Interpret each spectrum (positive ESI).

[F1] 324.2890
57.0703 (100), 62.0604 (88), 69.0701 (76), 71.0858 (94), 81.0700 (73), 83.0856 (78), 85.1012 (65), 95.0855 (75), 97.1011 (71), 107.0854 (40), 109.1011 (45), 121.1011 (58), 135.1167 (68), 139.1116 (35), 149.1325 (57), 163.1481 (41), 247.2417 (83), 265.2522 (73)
Fragments are those of a N-acylethanolamine. Mass fits NAE 18:2, C20H37NO2, as [M+H]+. Retention time: 6.9 min.
Peak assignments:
  265.2522: C18H33O+
  247.2417: C18H31+
  163.1481: C12H19+
  149.1325: C11H17+
  139.1116: C9H15O+
  135.1167: C10H15+
  109.1011: C8H13+
  107.0854: C8H11+
  97.1011: C7H13+
  95.0855: C7H11+
  85.1012: C6H13+
  83.0856: C6H11+
  81.0700: C6H9+
  71.0858: C5H11+
  69.0701: C5H9+
  62.0604: C2H8NO+
  57.0703: C4H9+

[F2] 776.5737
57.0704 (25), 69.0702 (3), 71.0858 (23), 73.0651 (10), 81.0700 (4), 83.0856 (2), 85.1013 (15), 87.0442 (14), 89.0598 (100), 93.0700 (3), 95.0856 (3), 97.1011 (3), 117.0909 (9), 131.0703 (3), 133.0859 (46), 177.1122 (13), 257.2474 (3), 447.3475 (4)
C38H82NO14+; most likely C38H78O14 as [M+NH4]+. No structure assigned. Retention time: 6.9 min.
Structure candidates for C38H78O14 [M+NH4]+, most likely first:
  CCCCCCCCCCCCOCCOCCOCCOCCOCCOCCOCCOCCOCCOCCOCCOCCOCCO, p=0.47
  none of these, p=0.53
Peak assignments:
  177.1122: C8H17O4+
  133.0859: C6H13O3+
  117.0909: C6H13O2+
  89.0598: C4H9O2+
  87.0442: C4H7O2+
  85.1013: C6H13+
  73.0651: C4H9O+
  71.0858: C5H11+
  57.0704: C4H9+

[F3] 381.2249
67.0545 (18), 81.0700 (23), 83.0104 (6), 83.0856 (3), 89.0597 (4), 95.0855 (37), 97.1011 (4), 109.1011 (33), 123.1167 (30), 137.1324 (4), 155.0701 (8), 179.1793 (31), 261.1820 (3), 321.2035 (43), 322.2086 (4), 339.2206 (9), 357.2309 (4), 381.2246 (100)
C19H34NaO6+; most likely C19H34O6 as [M+Na]+. No structure assigned. Retention time: 6.9 min.
Structure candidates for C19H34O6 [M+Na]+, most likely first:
  CCCCCCCCCCC(OC(C)=O)C(COC(C)=O)OC(C)=O (in silico), p=0.10
  (8,10-diacetyloxy-5,7,9-trimethyldecyl) acetate, CC(=O)OCCCCC(C)CC(C)C(OC(C)=O)C(C)COC(C)=O, p=0.07
  2,2-bis(acetyloxymethyl)undecyl acetate, CCCCCCCCCC(COC(C)=O)(COC(C)=O)COC(C)=O, p=0.03
  none of these, p=0.80
Peak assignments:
  381.2246: C19H34NaO6+ precursor
  321.2035: C17H30NaO4+
  261.1820: C15H26NaO2+
  179.1793: C13H23+
  155.0701: C8H11O3+
  137.1324: C10H17+
  123.1167: C9H15+
  109.1011: C8H13+
  97.1011: C7H13+
  95.0855: C7H11+
  89.0597: C4H9O2+
  83.0856: C6H11+
  83.0104: C2H4NaO2+
  81.0700: C6H9+
  67.0545: C5H7+

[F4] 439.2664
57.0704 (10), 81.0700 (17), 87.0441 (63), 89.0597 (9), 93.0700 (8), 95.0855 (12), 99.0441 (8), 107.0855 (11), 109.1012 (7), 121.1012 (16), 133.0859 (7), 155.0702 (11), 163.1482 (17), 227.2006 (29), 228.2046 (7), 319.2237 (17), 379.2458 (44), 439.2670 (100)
C22H40NaO7+; most likely C22H40O7 as [M+Na]+. No structure assigned. Retention time: 6.9 min.
Peak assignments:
  439.2670: C22H40NaO7+ precursor
  379.2458: C20H36NaO5+
  319.2237: C18H32NaO3+
  227.2006: C14H27O2+
  163.1482: C12H19+
  155.0702: C8H11O3+
  133.0859: C6H13O3+
  109.1012: C8H13+
  107.0855: C8H11+
  99.0441: C5H7O2+
  95.0855: C7H11+
  93.0700: C7H9+
  89.0597: C4H9O2+
  87.0441: C4H7O2+
  81.0700: C6H9+
  57.0704: C4H9+

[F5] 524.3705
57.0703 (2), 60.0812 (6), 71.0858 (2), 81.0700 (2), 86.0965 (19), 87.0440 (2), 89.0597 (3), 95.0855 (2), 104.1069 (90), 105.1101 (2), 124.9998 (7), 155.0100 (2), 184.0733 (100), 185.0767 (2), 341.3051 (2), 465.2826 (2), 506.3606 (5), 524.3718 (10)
lysophosphatidylcholine; LPC 18:0; C26H54NO7P; [M+H]+. Retention time: 6.9 min.
Peak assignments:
  524.3718: C26H55NO7P+ precursor
  506.3606: C26H53NO6P+
  184.0733: C5H15NO4P+
  124.9998: C2H6O4P+
  104.1069: C5H14NO+
  86.0965: C5H12N+
  60.0812: C3H10N+

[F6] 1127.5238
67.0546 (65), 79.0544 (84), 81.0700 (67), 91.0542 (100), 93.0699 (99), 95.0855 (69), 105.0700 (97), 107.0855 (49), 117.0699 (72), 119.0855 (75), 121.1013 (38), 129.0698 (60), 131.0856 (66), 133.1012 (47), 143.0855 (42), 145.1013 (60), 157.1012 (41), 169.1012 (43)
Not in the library, but it fragments like isoescin Ib (CC=C(C)C(=O)OC1C(O)C2(COC(C)=O)C(O)CC3(C)C(=CCC4C5(C)CCC(OC6OC(C(=O)O)C(OC7OC(CO)C(O)C(O)C7O)C(O)C6OC6OC(CO)C(O)C(O)C6O)C(C)(CO)C5CCC43C)C2CC1(C)C) offset by -4.0313 = -H4. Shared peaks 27, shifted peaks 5. Likely C55H82O24, observed as [M+H]+. The formula is firmer than the structure. Retention time: 6.9 min.
Peak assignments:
  169.1012: C13H13+
  157.1012: C12H13+
  145.1013: C11H13+
  143.0855: C11H11+
  133.1012: C10H13+
  131.0856: C10H11+
  129.0698: C10H9+
  119.0855: C9H11+
  117.0699: C9H9+
  107.0855: C8H11+
  105.0700: C8H9+
  95.0855: C7H11+
  93.0699: C7H9+
  91.0542: C7H7+
  81.0700: C6H9+
  79.0544: C6H7+
  67.0546: C5H7+

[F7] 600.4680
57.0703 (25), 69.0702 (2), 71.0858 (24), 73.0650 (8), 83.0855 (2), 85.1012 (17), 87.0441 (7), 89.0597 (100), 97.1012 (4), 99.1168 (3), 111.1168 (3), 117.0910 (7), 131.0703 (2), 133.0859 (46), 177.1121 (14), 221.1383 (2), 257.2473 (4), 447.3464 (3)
[M+NH4]+, C30H62O10, CCCCCCCCCCCCOCCOCCOCCOCCOCCOCCOCCOCCOCCO, Polidocanol [level 2] The spectrum does not place double bonds or branches. Retention time: 6.9 min.
Peak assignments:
  257.2473: C16H33O2+
  221.1383: C10H21O5+
  177.1121: C8H17O4+
  133.0859: C6H13O3+
  131.0703: C6H11O3+
  117.0910: C6H13O2+
  111.1168: C8H15+
  99.1168: C7H15+
  97.1012: C7H13+
  89.0597: C4H9O2+
  87.0441: C4H7O2+
  85.1012: C6H13+
  83.0855: C6H11+
  73.0650: C4H9O+
  71.0858: C5H11+
  69.0702: C5H9+
  57.0703: C4H9+

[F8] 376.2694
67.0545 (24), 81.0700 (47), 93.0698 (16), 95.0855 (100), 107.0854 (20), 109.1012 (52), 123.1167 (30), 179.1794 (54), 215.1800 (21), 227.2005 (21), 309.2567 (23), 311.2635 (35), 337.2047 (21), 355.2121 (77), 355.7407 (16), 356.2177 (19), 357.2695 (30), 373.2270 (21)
C19H38NO6+; most likely C19H34O6 as [M+NH4]+. No structure assigned. Retention time: 6.9 min.
Peak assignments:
  227.2005: C14H27O2+
  215.1800: C16H23+
  179.1794: C13H23+
  123.1167: C9H15+
  109.1012: C8H13+
  107.0854: C8H11+
  95.0855: C7H11+
  93.0698: C7H9+
  81.0700: C6H9+
  67.0545: C5H7+

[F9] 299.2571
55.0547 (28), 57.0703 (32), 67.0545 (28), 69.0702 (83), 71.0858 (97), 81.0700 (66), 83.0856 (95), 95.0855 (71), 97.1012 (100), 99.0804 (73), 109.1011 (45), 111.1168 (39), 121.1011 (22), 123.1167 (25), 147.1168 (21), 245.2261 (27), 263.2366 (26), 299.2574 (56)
Ion formula C18H35O3+; adduct and structure open. Retention time: 6.9 min.
Peak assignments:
  299.2574: C18H35O3+ precursor
  263.2366: C18H31O+
  245.2261: C18H29+
  147.1168: C11H15+
  123.1167: C9H15+
  111.1168: C8H15+
  109.1011: C8H13+
  99.0804: C6H11O+
  97.1012: C7H13+
  95.0855: C7H11+
  83.0856: C6H11+
  81.0700: C6H9+
  71.0858: C5H11+
  69.0702: C5H9+
  67.0545: C5H7+
  57.0703: C4H9+
  55.0547: C4H7+

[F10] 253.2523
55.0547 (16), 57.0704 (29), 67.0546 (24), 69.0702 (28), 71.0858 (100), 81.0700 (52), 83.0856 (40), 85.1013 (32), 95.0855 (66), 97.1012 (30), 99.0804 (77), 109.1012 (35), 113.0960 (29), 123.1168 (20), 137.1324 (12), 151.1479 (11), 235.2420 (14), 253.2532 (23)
Ion formula C17H33O+; adduct and structure open. Retention time: 7.0 min.
Peak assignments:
  253.2532: C17H33O+ precursor
  235.2420: C17H31+
  151.1479: C11H19+
  137.1324: C10H17+
  123.1168: C9H15+
  113.0960: C7H13O+
  109.1012: C8H13+
  99.0804: C6H11O+
  97.1012: C7H13+
  95.0855: C7H11+
  85.1013: C6H13+
  83.0856: C6H11+
  81.0700: C6H9+
  71.0858: C5H11+
  69.0702: C5H9+
  67.0546: C5H7+
  57.0704: C4H9+
  55.0547: C4H7+

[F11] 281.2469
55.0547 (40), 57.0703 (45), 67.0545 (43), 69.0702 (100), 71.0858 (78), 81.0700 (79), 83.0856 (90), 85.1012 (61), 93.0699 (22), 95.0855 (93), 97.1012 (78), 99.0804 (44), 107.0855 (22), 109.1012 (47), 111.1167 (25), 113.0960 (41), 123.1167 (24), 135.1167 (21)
Ion formula C18H33O2+; adduct and structure open. Retention time: 7.0 min.
Peak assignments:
  135.1167: C10H15+
  123.1167: C9H15+
  113.0960: C7H13O+
  111.1167: C8H15+
  109.1012: C8H13+
  107.0855: C8H11+
  99.0804: C6H11O+
  97.1012: C7H13+
  95.0855: C7H11+
  93.0699: C7H9+
  85.1012: C6H13+
  83.0856: C6H11+
  81.0700: C6H9+
  71.0858: C5H11+
  69.0702: C5H9+
  67.0545: C5H7+
  57.0703: C4H9+
  55.0547: C4H7+

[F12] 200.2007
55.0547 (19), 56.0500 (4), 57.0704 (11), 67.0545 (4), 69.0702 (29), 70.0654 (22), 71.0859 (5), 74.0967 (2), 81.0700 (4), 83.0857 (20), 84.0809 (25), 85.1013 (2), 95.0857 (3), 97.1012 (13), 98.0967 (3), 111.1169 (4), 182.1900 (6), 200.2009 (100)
C12H26NO+; most likely C12H25NO as [M+H]+. No structure assigned. Retention time: 7.0 min.
Peak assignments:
  200.2009: C12H26NO+ precursor
  182.1900: C12H24N+
  111.1169: C8H15+
  98.0967: C6H12N+
  97.1012: C7H13+
  95.0857: C7H11+
  85.1013: C6H13+
  84.0809: C5H10N+
  83.0857: C6H11+
  81.0700: C6H9+
  74.0967: C4H12N+
  71.0859: C5H11+
  70.0654: C4H8N+
  69.0702: C5H9+
  67.0545: C5H7+
  57.0704: C4H9+
  56.0500: C3H6N+
  55.0547: C4H7+

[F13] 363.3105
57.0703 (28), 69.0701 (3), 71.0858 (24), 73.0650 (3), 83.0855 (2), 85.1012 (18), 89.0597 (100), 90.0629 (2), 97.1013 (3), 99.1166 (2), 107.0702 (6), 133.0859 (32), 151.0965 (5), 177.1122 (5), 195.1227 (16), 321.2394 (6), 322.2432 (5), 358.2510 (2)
C20H42O5, [M+H]+: 3,6,9,12-Tetraoxatetracosan-1-ol or an isomer (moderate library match). CCCCCCCCCCCCOCCOCCOCCOCCO Branching and double-bond position are not determined by this spectrum. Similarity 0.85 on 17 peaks. Retention time: 7.0 min.
Peak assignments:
  195.1227: C8H19O5+
  151.0965: C6H15O4+
  107.0702: C4H11O3+
  99.1166: C7H15+
  97.1013: C7H13+
  85.1012: C6H13+
  83.0855: C6H11+
  73.0650: C4H9O+
  71.0858: C5H11+
  69.0701: C5H9+
  57.0703: C4H9+

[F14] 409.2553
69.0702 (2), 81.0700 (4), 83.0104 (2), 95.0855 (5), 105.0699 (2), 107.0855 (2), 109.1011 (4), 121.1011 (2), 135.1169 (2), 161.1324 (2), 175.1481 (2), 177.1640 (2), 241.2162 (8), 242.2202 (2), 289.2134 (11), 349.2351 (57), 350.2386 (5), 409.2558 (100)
C21H38NaO6+; most likely C21H38O6 as [M+Na]+. No structure assigned. Retention time: 7.0 min.
Peak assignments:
  409.2558: C21H38NaO6+ precursor
  349.2351: C19H34NaO4+
  289.2134: C17H30NaO2+
  241.2162: C15H29O2+
  177.1640: C13H21+
  175.1481: C13H19+
  109.1011: C8H13+
  95.0855: C7H11+
  81.0700: C6H9+

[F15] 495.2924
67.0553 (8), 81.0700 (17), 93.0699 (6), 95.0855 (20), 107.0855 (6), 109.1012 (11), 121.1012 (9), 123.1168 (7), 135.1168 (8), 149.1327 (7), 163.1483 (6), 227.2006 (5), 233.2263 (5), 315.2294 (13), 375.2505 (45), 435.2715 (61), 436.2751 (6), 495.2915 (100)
C25H44NaO8+; most likely C25H44O8 as [M+Na]+. No structure assigned. Retention time: 7.0 min.
Peak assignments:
  495.2915: C25H44NaO8+ precursor
  435.2715: C23H40NaO6+
  375.2505: C21H36NaO4+
  315.2294: C19H32NaO2+
  233.2263: C17H29+
  227.2006: C14H27O2+
  163.1483: C12H19+
  149.1327: C11H17+
  135.1168: C10H15+
  123.1168: C9H15+
  109.1012: C8H13+
  107.0855: C8H11+
  95.0855: C7H11+
  93.0699: C7H9+
  81.0700: C6H9+

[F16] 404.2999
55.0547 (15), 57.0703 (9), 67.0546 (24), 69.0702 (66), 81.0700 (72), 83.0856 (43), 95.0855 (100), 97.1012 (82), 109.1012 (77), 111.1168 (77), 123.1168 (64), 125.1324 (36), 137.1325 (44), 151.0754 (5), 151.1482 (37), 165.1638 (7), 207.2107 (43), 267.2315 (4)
C21H42NO6+; most likely C21H38O6 as [M+NH4]+. No structure assigned. Retention time: 7.0 min.
Peak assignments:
  267.2315: C17H31O2+
  207.2107: C15H27+
  165.1638: C12H21+
  151.1482: C11H19+
  151.0754: C9H11O2+
  137.1325: C10H17+
  125.1324: C9H17+
  123.1168: C9H15+
  111.1168: C8H15+
  109.1012: C8H13+
  97.1012: C7H13+
  95.0855: C7H11+
  83.0856: C6H11+
  81.0700: C6H9+
  69.0702: C5H9+
  67.0546: C5H7+
  57.0703: C4H9+
  55.0547: C4H7+

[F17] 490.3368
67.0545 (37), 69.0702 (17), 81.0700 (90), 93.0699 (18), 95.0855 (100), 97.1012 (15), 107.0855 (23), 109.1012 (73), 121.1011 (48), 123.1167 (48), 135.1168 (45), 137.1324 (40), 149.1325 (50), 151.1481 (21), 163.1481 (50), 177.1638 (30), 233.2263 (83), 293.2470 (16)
C25H48NO8+; most likely C25H44O8 as [M+NH4]+. No structure assigned. Retention time: 7.1 min.
Peak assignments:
  293.2470: C19H33O2+
  233.2263: C17H29+
  177.1638: C13H21+
  163.1481: C12H19+
  151.1481: C11H19+
  149.1325: C11H17+
  137.1324: C10H17+
  135.1168: C10H15+
  123.1167: C9H15+
  109.1012: C8H13+
  107.0855: C8H11+
  97.1012: C7H13+
  95.0855: C7H11+
  93.0699: C7H9+
  81.0700: C6H9+
  69.0702: C5H9+
  67.0545: C5H7+

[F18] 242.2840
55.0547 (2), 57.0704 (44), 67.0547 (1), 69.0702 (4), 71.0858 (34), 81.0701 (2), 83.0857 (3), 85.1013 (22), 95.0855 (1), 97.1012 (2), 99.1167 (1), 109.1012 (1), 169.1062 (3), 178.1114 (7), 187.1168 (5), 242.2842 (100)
Ion formula C16H36N+; adduct and structure open. Likely class: Organonitrogen compounds. Retention time: 7.1 min.
Peak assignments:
  242.2842: C16H36N+ precursor
  97.1012: C7H13+
  85.1013: C6H13+
  83.0857: C6H11+
  71.0858: C5H11+
  69.0702: C5H9+
  57.0704: C4H9+

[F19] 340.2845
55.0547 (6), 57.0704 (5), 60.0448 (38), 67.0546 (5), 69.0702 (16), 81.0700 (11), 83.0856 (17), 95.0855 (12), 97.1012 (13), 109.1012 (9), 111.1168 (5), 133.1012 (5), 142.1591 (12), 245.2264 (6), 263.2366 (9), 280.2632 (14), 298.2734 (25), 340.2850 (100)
C20H38NO3+; most likely C20H37NO3 as [M+H]+. No structure assigned. Retention time: 7.1 min.
Peak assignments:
  340.2850: C20H38NO3+ precursor
  298.2734: C18H36NO2+
  280.2632: C18H34NO+
  263.2366: C18H31O+
  245.2264: C18H29+
  142.1591: C9H20N+
  133.1012: C10H13+
  111.1168: C8H15+
  109.1012: C8H13+
  97.1012: C7H13+
  95.0855: C7H11+
  83.0856: C6H11+
  81.0700: C6H9+
  69.0702: C5H9+
  67.0546: C5H7+
  60.0448: C2H6NO+
  57.0704: C4H9+
  55.0547: C4H7+

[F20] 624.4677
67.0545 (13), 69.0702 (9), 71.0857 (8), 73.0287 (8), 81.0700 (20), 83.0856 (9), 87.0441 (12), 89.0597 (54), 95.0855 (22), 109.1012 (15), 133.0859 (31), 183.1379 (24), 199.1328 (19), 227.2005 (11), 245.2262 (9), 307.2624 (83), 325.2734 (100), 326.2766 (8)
C32H66NO10+; most likely C32H62O10 as [M+NH4]+. No structure assigned. Retention time: 7.1 min.
Structure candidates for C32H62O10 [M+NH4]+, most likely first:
  CCCCCCC(O)CC=CCCCCCCCC(=O)OCCOCCOCCOCCOCCOCCOCCO (in silico), p=0.10
  none of these, p=0.90
Peak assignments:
  325.2734: C20H37O3+
  307.2624: C20H35O2+
  245.2262: C18H29+
  227.2005: C14H27O2+
  199.1328: C11H19O3+
  183.1379: C11H19O2+
  133.0859: C6H13O3+
  109.1012: C8H13+
  95.0855: C7H11+
  89.0597: C4H9O2+
  87.0441: C4H7O2+
  83.0856: C6H11+
  81.0700: C6H9+
  73.0287: C3H5O2+
  71.0857: C5H11+
  69.0702: C5H9+
  67.0545: C5H7+

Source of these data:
Organism: Homo sapiens
MS platform: Q Exactive
Study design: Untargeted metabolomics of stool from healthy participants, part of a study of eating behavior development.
Clinical group: healthy
Method: C18 RP-UHPLC, Q Exactive, positive mode
Material: stool
Extract: ethanol-water (9:1)
Project: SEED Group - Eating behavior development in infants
